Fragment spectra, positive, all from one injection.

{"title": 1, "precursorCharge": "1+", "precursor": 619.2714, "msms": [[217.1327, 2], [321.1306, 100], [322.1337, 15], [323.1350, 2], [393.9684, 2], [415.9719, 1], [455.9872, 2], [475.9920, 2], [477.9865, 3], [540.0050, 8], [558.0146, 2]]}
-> Composition C30H44NaO12+; not identified further. Confidence 0.91. Retention time: 4.4 min.

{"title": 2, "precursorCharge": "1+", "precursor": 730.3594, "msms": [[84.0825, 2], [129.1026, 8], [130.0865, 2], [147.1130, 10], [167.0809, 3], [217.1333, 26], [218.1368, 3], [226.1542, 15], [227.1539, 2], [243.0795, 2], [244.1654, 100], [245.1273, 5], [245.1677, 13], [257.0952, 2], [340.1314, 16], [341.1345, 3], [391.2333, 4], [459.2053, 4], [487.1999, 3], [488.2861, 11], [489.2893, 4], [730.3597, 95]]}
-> C35H52N7O8S+; most likely C35H51N7O8S as [M+H]+. No structure assigned. Likely class: Carboxylic acids and derivatives. Confidence 0.97. Retention time: 4.5 min.
Peak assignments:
  m/z 129.1026 C6H13N2O+
  m/z 147.1130 C6H15N2O2+
  m/z 217.1333 C13H17N2O+
  m/z 244.1654 C11H22N3O3+
  m/z 730.3597 C35H52N7O8S+ precursor

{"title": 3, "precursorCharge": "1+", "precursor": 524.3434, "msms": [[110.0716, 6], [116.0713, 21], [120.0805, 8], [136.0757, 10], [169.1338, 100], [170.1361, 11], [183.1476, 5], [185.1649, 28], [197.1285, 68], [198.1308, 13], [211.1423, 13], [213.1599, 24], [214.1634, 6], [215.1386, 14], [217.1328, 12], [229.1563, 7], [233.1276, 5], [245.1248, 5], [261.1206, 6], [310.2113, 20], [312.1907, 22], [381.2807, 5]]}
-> C26H46N5O6+; most likely C26H45N5O6 as [M+H]+. No structure assigned. Likely class: Polypeptides. Confidence 0.98. Retention time: 4.5 min.
Peak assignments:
  m/z 110.0716 C5H8N3+
  m/z 116.0713 C5H10NO2+
  m/z 120.0805 C8H10N+
  m/z 136.0757 C8H10NO+
  m/z 169.1338 C9H17N2O+
  m/z 185.1649 C10H21N2O+
  m/z 197.1285 C10H17N2O2+
  m/z 211.1423 C6H19N4O4+
  m/z 213.1599 C11H21N2O2+
  m/z 215.1386 C10H19N2O3+
  m/z 229.1563 C11H21N2O3+
  m/z 245.1248 C9H17N4O4+
  m/z 261.1206 C9H17N4O5+
Candidates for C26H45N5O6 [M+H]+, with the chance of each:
  CC(C)CC(NC(=O)C(N)C(C)C)C(=O)N1CCCC1C(=O)NC(C(=O)N1CCCC1C(=O)O)C(C)C (0.45)
  CCC(C)C(NC(=O)C(N)C(C)C)C(=O)N1CCCC1C(=O)NC(C(=O)N1CCCC1C(=O)O)C(C)C (in silico) (0.05)
  other (0.50)

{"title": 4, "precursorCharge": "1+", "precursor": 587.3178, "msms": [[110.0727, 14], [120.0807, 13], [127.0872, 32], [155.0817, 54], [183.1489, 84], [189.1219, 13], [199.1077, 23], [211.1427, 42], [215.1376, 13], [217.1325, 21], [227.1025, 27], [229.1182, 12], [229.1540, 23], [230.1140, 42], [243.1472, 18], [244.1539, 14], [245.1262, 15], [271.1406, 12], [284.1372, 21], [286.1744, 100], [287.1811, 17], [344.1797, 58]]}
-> C29H43N6O7+; most likely C29H42N6O7 as [M+H]+. No structure assigned. Likely class: Polypeptides. Confidence 0.94. Retention time: 4.6 min.
Peak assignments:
  m/z 110.0727 C5H8N3+
  m/z 120.0807 C8H10N+
  m/z 127.0872 C6H11N2O+
  m/z 155.0817 C7H11N2O2+
  m/z 183.1489 C10H19N2O+
  m/z 199.1077 C9H15N2O3+
  m/z 229.1540 C11H21N2O3+
  m/z 230.1140 C9H16N3O4+
  m/z 243.1472 C10H19N4O3+
  m/z 245.1262 C9H17N4O4+
  m/z 271.1406 C11H19N4O4+
  m/z 344.1797 C15H26N3O6+
Candidates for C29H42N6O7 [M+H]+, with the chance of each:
  CC(C)CC(NC(=O)C1CCCN1C(=O)C(Cc1ccccc1)NC(=O)C1CCCN1C(=O)CN)C(=O)NCC(=O)O (in silico) (0.09)
  CCC(C)C(NC(=O)C1CCCN1C(=O)C(Cc1ccccc1)NC(=O)C1CCCN1C(=O)CN)C(=O)NCC(=O)O (in silico) (0.03)
  other (0.88)

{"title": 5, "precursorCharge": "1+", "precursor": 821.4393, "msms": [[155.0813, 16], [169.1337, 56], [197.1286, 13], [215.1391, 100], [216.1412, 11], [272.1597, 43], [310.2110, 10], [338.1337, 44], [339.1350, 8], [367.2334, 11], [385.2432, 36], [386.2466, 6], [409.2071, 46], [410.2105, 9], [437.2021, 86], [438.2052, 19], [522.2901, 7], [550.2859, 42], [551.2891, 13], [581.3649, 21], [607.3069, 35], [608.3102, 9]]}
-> C38H61N8O12+; most likely C38H60N8O12 as [M+H]+. No structure assigned. Likely class: Polypeptides. Confidence 0.93. Retention time: 4.8 min.
Peak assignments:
  m/z 155.0813 C7H11N2O2+
  m/z 169.1337 C9H17N2O+
Candidates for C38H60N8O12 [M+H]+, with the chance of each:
  CC(C)CC(NC(=O)C(NC(=O)C1CCCN1C(=O)C(CCC(=O)O)NC(=O)C1CCC(=O)N1)C(C)C)C(=O)NCC(=O)N1CCCC1C(=O)NC(C(=O)O)C(C)C (in silico) (0.20)
  other (0.80)

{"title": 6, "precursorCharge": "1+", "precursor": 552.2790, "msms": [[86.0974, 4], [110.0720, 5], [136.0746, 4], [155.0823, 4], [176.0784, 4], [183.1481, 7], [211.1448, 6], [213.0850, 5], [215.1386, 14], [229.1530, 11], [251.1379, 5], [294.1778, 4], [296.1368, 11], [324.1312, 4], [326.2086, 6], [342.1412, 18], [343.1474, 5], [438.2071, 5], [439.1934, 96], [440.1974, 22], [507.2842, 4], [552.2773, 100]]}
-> C27H39N5NaO6+; most likely C27H39N5O6 as [M+Na]+. No structure assigned. Likely class: Polypeptides. Confidence 0.94. Retention time: 4.8 min.
Peak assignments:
  m/z 86.0974 C5H12N+
  m/z 110.0720 C5H8N3+
  m/z 438.2071 C24H28N3O5+
  m/z 439.1934 C21H28N4NaO5+
  m/z 552.2773 C27H39N5NaO6+ precursor
Candidates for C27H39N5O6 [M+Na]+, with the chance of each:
  CCC(C)C(NC(=O)C1CCCN1C(=O)C(Cc1ccccc1)NC(=O)C1CCCN1C(=O)CN)C(=O)O (0.48)
  CC(C)CC(NC(=O)C1CCCN1C(=O)C(Cc1ccccc1)NC(=O)C1CCCN1C(=O)CN)C(=O)O (0.11)
  other (0.41)

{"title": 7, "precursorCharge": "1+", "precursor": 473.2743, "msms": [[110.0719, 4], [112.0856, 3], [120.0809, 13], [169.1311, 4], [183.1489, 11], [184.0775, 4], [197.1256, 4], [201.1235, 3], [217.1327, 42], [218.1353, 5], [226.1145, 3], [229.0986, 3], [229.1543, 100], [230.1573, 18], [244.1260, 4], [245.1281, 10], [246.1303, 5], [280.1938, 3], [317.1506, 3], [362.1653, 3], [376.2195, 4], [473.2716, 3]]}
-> C25H37N4O5+; most likely C25H36N4O5 as [M+H]+. No structure assigned. Likely class: Polypeptides. Confidence 0.95. Retention time: 4.9 min.
Peak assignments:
  m/z 120.0809 C8H10N+
  m/z 183.1489 C10H19N2O+
  m/z 197.1256 C5H17N4O4+
  m/z 229.1543 C11H21N2O3+
Candidates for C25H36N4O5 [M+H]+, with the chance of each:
  CCC(C)C(NC(=O)C1CCCN1C(=O)C(Cc1ccccc1)NC(=O)C1CCCN1)C(=O)O (in silico) (0.19)
  CC(C)CC(NC(=O)C1CCCN1C(=O)C(Cc1ccccc1)NC(=O)C1CCCN1)C(=O)O (in silico) (0.03)
  other (0.78)

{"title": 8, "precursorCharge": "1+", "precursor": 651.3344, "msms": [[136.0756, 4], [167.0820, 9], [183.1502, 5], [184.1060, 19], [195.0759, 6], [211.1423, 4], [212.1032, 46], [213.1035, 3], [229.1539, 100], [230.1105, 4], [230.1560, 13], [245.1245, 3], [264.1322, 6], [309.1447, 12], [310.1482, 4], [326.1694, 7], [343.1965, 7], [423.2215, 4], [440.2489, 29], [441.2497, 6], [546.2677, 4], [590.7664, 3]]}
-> C30H47N6O10+; most likely C30H46N6O10 as [M+H]+. No structure assigned. Confidence 0.94. Retention time: 5.1 min.
Peak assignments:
  m/z 167.0820 C8H11N2O2+
  m/z 183.1502 C10H19N2O+
  m/z 195.0759 C9H11N2O3+
  m/z 212.1032 C9H14N3O3+
  m/z 229.1539 C11H21N2O3+

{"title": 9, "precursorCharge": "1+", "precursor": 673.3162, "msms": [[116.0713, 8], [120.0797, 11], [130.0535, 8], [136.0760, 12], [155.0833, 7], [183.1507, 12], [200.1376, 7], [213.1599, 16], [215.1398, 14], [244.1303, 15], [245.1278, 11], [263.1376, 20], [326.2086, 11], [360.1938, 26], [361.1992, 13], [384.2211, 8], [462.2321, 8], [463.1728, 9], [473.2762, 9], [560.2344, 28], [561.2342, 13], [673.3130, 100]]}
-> C30H46N6NaO10+; most likely C30H46N6O10 as [M+Na]+. No structure assigned. Another ion of the same compound would help confirm this. Confidence 0.91. Retention time: 5.1 min.
Peak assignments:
  m/z 116.0713 C5H10NO2+
  m/z 136.0760 C8H10NO+
  m/z 183.1507 C10H19N2O+
  m/z 200.1376 C7H19N3NaO2+
  m/z 673.3130 C30H46N6NaO10+ precursor

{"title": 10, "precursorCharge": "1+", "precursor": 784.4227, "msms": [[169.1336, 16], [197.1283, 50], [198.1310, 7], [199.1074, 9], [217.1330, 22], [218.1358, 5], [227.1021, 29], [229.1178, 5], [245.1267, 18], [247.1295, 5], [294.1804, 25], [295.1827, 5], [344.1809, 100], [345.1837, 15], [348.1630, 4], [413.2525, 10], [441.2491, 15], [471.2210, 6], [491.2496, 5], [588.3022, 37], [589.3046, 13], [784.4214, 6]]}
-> C39H58N7O10+; most likely C39H57N7O10 as [M+H]+. No structure assigned. Likely class: Carboxylic acids and derivatives. Confidence 0.98. Retention time: 5.1 min.
Peak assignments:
  m/z 169.1336 C9H17N2O+
  m/z 197.1283 C10H17N2O2+
  m/z 199.1074 C9H15N2O3+
  m/z 784.4214 C39H58N7O10+ precursor
Candidates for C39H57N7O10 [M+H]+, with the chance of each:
  CC(C)C(NC(=O)C(CCC(=O)O)NC(=O)C1CCCN1C(=O)C(Cc1ccccc1)NC(=O)C1CCCN1C(=O)C(NC(=O)C1CCCN1)C(C)C)C(=O)O (in silico) (0.07)
  CC(C)C(N)C(=O)N1CCCC1C(=O)N1CCCC1C(=O)NC(Cc1ccccc1)C(=O)N1CCCC1C(=O)NC(CCC(=O)O)C(=O)NC(C(=O)O)C(C)C (in silico) (0.04)
  other (0.89)

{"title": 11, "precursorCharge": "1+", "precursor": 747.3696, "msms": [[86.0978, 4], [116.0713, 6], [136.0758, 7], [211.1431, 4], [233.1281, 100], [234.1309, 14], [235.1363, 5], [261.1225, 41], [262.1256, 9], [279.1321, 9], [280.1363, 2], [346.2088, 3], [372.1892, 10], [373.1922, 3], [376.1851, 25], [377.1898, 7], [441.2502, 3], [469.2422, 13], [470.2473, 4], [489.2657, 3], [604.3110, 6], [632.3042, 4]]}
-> C39H51N6O9+; most likely C39H50N6O9 as [M+H]+. No structure assigned. Likely class: Polypeptides. Confidence 0.96. Retention time: 5.4 min.
Peak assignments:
  m/z 116.0713 C5H10NO2+
  m/z 136.0758 C8H10NO+
  m/z 233.1281 C13H17N2O2+

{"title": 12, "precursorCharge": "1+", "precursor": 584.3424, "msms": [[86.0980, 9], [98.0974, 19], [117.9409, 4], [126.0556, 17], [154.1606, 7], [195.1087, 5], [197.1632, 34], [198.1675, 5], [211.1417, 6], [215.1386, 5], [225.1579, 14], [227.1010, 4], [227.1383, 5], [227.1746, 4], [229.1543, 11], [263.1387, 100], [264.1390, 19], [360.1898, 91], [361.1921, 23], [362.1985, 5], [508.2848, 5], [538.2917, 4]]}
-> C31H46N5O6+; most likely C31H45N5O6 as [M+H]+. No structure assigned. Likely class: Polypeptides. Confidence 0.92. Retention time: 5.6 min.
Peak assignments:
  m/z 86.0980 C5H12N+
  m/z 98.0974 C6H12N+
  m/z 126.0556 C6H8NO2+
  m/z 154.1606 C10H20N+
  m/z 195.1087 C5H15N4O4+
  m/z 211.1417 C6H19N4O4+
  m/z 215.1386 C10H19N2O3+
  m/z 225.1579 C7H21N4O4+
  m/z 229.1543 C11H21N2O3+
  m/z 508.2848 C29H38N3O5+ (C2H8N2O lost)
  m/z 538.2917 C30H40N3O6+ (CH6N2 lost)

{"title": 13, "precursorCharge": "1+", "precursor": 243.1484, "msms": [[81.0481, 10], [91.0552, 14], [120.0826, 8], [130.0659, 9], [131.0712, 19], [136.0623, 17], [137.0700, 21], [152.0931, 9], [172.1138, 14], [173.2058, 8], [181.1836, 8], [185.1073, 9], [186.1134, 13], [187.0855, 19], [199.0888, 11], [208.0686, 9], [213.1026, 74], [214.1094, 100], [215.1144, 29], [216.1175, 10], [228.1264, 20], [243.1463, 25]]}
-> Tentative composition C15H19N2O+. Confidence 0.58. Retention time: 6.1 min.
Peak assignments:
  m/z 91.0552 C7H7+
  m/z 120.0826 C8H10N+
  m/z 130.0659 C9H8N+
  m/z 137.0700 C7H9N2O+
  m/z 172.1138 C12H14N+ (C3H5NO lost)
  m/z 185.1073 C12H13N2+ (C3H6O lost)
  m/z 187.0855 C11H11N2O+ (C4H8 lost)
  m/z 199.0888 C12H11N2O+ (C3H8 lost)
  m/z 213.1026 C13H13N2O+ (C2H6 lost)

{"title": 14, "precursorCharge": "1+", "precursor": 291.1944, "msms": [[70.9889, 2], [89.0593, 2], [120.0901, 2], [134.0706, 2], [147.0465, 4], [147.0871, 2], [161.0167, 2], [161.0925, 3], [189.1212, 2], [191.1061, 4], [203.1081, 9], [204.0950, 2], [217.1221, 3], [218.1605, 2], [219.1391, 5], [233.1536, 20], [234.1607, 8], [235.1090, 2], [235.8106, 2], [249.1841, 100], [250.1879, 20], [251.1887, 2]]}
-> Composition C18H27O3+; not identified further. Confidence 1.00. Retention time: 7.4 min.
Peak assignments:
  m/z 203.1081 C13H15O2+ (C5H12O lost)
  m/z 219.1391 C14H19O2+ (C4H8O lost)
  m/z 233.1536 C15H21O2+ (C3H6O lost)
  m/z 249.1841 C16H25O2+ (C2H2O lost)
Candidates, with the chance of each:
  COC(=O)CC(O)c1cc(C(C)(C)C)c(O)c(C(C)(C)C)c1 as [M+H-H2O]+ (0.08)
  1-(3,5-ditert-butyl-4-hydroxyphenyl)butane-1,3-dione, CC(=O)CC(=O)c1cc(C(C)(C)C)c(O)c(C(C)(C)C)c1 as [M+H]+ (0.05)
  other (0.87)

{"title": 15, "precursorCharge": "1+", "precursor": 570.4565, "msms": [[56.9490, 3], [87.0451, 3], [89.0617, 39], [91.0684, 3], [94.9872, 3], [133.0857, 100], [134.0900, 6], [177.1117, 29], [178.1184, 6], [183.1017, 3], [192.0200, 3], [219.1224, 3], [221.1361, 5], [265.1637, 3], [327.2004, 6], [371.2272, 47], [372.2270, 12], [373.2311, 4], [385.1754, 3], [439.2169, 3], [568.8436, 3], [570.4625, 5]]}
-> C29H64NO9+; most likely C29H60O9 as [M+NH4]+. No structure assigned. Likely class: Organooxygen compounds. Confidence 0.92. Retention time: 8.2 min.
Peak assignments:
  m/z 89.0617 C4H9O2+
  m/z 133.0857 C6H13O3+
  m/z 177.1117 C8H17O4+
  m/z 327.2004 C14H31O8+
  m/z 371.2272 C16H35O9+
  m/z 372.2270 C15H34NO9+
  m/z 570.4625 C29H64NO9+ precursor
Candidates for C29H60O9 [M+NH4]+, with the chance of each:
  CCCCCCCCCCCC(C)OCCOCCOCCOCCOCCOCCOCCOCCO (0.26)
  CCCCCCCCCCCCCOCCOCCOCCOCCOCCOCCOCCOCCO (0.14)
  CCCCCCCCCCC(CC)OCCOCCOCCOCCOCCOCCOCCOCCO (in silico) (0.04)
  CCCCCCC(CCCCCC)OCCOCCOCCOCCOCCOCCOCCOCCO (in silico) (0.03)
  other (0.53)

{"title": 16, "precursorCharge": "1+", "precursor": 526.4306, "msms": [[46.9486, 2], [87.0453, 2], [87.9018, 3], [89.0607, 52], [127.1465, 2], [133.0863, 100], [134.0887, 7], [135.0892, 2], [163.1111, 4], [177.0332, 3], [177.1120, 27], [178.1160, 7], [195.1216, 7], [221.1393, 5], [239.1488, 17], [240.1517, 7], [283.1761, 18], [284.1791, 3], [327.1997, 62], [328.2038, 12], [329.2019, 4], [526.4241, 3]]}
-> C27H60NO8+; most likely C27H56O8 as [M+NH4]+. No structure assigned. Likely class: Organooxygen compounds. Confidence 0.95. Retention time: 8.2 min.
Peak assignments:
  m/z 195.1216 C8H19O5+
  m/z 239.1488 C10H23O6+
  m/z 283.1761 C12H27O7+
  m/z 327.1997 C14H31O8+
Candidates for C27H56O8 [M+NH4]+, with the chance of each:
  CCCCCCCCCCCCCOCCOCCOCCOCCOCCOCCOCCO (0.19)
  CCCCCCCCCCCC(C)OCCOCCOCCOCCOCCOCCOCCO (in silico) (0.10)
  other (0.71)

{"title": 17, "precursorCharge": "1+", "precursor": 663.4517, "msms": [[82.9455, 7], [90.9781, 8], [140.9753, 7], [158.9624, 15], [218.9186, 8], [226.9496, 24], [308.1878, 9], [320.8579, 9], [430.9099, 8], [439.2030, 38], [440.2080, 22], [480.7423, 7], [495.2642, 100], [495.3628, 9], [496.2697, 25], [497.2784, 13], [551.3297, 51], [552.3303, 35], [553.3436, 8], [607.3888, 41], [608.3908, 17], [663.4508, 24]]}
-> Composition C42H64O4P+; not identified further. Confidence 0.98. Retention time: 10.0 min.
Peak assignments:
  m/z 439.2030 C26H32O4P+
  m/z 495.2642 C30H40O4P+
  m/z 497.2784 C30H42O4P+
  m/z 551.3297 C34H48O4P+
  m/z 553.3436 C34H50O4P+
  m/z 607.3888 C38H56O4P+ (C4H8 lost)
  m/z 663.4508 C42H64O4P+ precursor

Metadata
Source: Staphylococcus aureus
MS platform: maxis
Preparation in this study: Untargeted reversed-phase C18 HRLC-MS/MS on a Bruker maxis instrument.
Medium: RPMI
Study: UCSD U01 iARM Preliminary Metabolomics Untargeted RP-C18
Keywords: UCSD U01
